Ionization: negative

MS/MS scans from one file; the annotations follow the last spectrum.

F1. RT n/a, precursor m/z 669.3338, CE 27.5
Intense: [669.3339 [precursor]]
Moderate: [59.0138 [C2H3O2-] / 71.0138 [C3H3O2-] / 73.0295 [C3H5O2-] / 85.0295 [C4H5O2-] / 101.0245 [C4H5O3-] / 113.0245 [C5H5O3-] / 537.2924 [C25H45O12- loss of C5H8O4]]
Faint: [55.0188 [C3H3O-] / 57.0345 [C3H5O-] / 83.0138 [C4H3O2-] / 87.0088 [C3H3O3-] / 89.0245 [C3H5O3-] / 99.0088 [C4H3O3-] / 111.0088 [C5H3O3-] / 159.0297 [C6H7O5-] / 161.0455 [C6H9O5-] / 375.2363]
F2. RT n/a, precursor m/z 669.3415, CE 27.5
Intense: [471.3115]
Moderate: [59.0138 [C2H3O2-] / 71.0138 [C3H3O2-] / 133.0296 [C8H5O2-] / 134.0376 [C8H6O2-•] / 135.0454 [C8H7O2-] / 161.0244 [C9H5O3-] / 179.0350 [C9H7O4-] / 453.3012 [C29H41O4-] / 458.1426 / 472.3143]
Faint: [89.0244 [C3H5O3-] / 101.0244 [C4H5O3-] / 137.0246 [C7H5O3-] / 150.0686 / 178.0269 / 371.1506 / 507.3413]
F3. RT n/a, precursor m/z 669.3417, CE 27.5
Intense: [471.3115]
Moderate: [59.0138 [C2H3O2-] / 71.0138 [C3H3O2-] / 101.0244 [C4H5O3-]]
Faint: [61.9882 / 85.0295 [C4H5O2-] / 89.0244 [C3H5O3-] / 113.0243 [C5H5O3-] / 133.0293 [C8H5O2-] / 134.0376 / 135.0452 [C8H7O2-] / 161.0246 [C9H5O3-] / 179.0353 [C9H7O4-] / 197.0224 [C6H10ClO5-] / 371.1499 / 453.3015 [C29H41O4-] / 458.1449 / 472.3144]
F4. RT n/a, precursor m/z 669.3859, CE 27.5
Intense: [150.0687 [C9H10O2-•] / 669.3896 [precursor]]
Moderate: [179.1077 [C11H15O2-] / 446.3030 / 461.3270 [C28H45O5-] / 507.3326 [C29H47O7- loss of C6H10O5]]
Faint: [59.0137 [C2H3O2-] / 133.0294 [C8H5O2-] / 135.0453 [C8H7O2-] / 149.0609 [C9H9O2-] / 161.0245 [C9H5O3-] / 163.0765 [C10H11O2-] / 164.0843 [C10H12O2-•] / 178.1002 / 179.0353 [C9H7O4-] / 327.2183 [C18H31O5-] / 489.3232 [C29H45O6- loss of C6H12O6] / 506.3241]
F5. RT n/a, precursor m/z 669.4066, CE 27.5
Intense: [669.4066 [precursor]]
Moderate: [59.0138 [C2H3O2-] / 71.0138 [C3H3O2-] / 85.0294 [C4H5O2-] / 89.0244 [C3H5O3-] / 101.0244 [C4H5O3-] / 113.0245 [C5H5O3-]]
Faint: [55.0188 [C3H3O-] / 57.0345 [C3H5O-] / 73.0294 [C3H5O2-] / 83.0139 [C4H3O2-] / 95.0139 [C5H3O2-] / 99.0089 [C4H3O3-] / 119.0350 [C4H7O4-] / 135.0453 [C8H7O2-] / 161.0246 [C9H5O3-] / 471.3123 / 507.3545 [C26H51O9- loss of C6H10O5]]
F6. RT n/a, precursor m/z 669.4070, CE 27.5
Intense: [161.0245 [C9H5O3-] / 669.4077 [precursor]]
Moderate: [59.0138 [C2H3O2-] / 71.0138 [C3H3O2-] / 85.0295 [C4H5O2-] / 89.0244 [C3H5O3-] / 101.0245 [C4H5O3-] / 113.0245 [C5H5O3-] / 133.0296 [C8H5O2-] / 135.0453 [C8H7O2-]]
Faint: [55.0187 [C3H3O-] / 73.0295 [C3H5O2-] / 83.0139 [C4H3O2-] / 95.0140 [C5H3O2-] / 99.0088 [C4H3O3-] / 119.0351 [C4H7O4-] / 179.0349 [C9H7O4-] / 507.3533 [C26H51O9- loss of C6H10O5]]
F7. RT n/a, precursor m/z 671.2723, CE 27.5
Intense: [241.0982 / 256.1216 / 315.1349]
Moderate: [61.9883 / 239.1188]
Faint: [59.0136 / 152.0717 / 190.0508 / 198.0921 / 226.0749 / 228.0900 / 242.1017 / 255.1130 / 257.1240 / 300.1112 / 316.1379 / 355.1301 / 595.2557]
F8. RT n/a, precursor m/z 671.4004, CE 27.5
Intense: [671.4031 [precursor]]
Moderate: [59.0137 [C2H3O2-] / 150.0687 [C9H10O2-•] / 435.3107]
Faint: [61.9883 / 71.0137 [C3H3O2-] / 73.0294 [C3H5O2-] / 85.0295 [C4H5O2-] / 89.0245 [C3H5O3-] / 101.0245 [C4H5O3-] / 113.0245 [C5H5O3-] / 135.0454 [C8H7O2-] / 161.0241 [C9H5O3-] / 163.0767 [C10H11O2-] / 179.1076 [C11H15O2-] / 509.3482 [C29H49O7- loss of C6H10O5] / 611.3772 / 635.3647]

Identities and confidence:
F1 (669.3338): C30H53O16-; most likely C30H54O16 as [M-H]-. No structure assigned. Class: Prenol lipids.
F2 (669.3415): C35H54ClO10-; most likely C35H54O10 as [M+Cl]-. No structure assigned.
F3 (669.3417): C35H54ClO10-; most likely C35H54O10 as [M+Cl]-. No structure assigned.
F4 (669.3859): C35H57O12-; most likely C35H58O12 as [M-H]-. No structure assigned.
F5 (669.4066): C32H61O14-; most likely C32H62O14 as [M-H]-. No structure assigned.
F6 (669.4070): C32H61O14-; most likely C32H62O14 as [M-H]-. No structure assigned.
F7 (671.2723): No annotation.
F8 (671.4004): The ion is C35H59O12-.
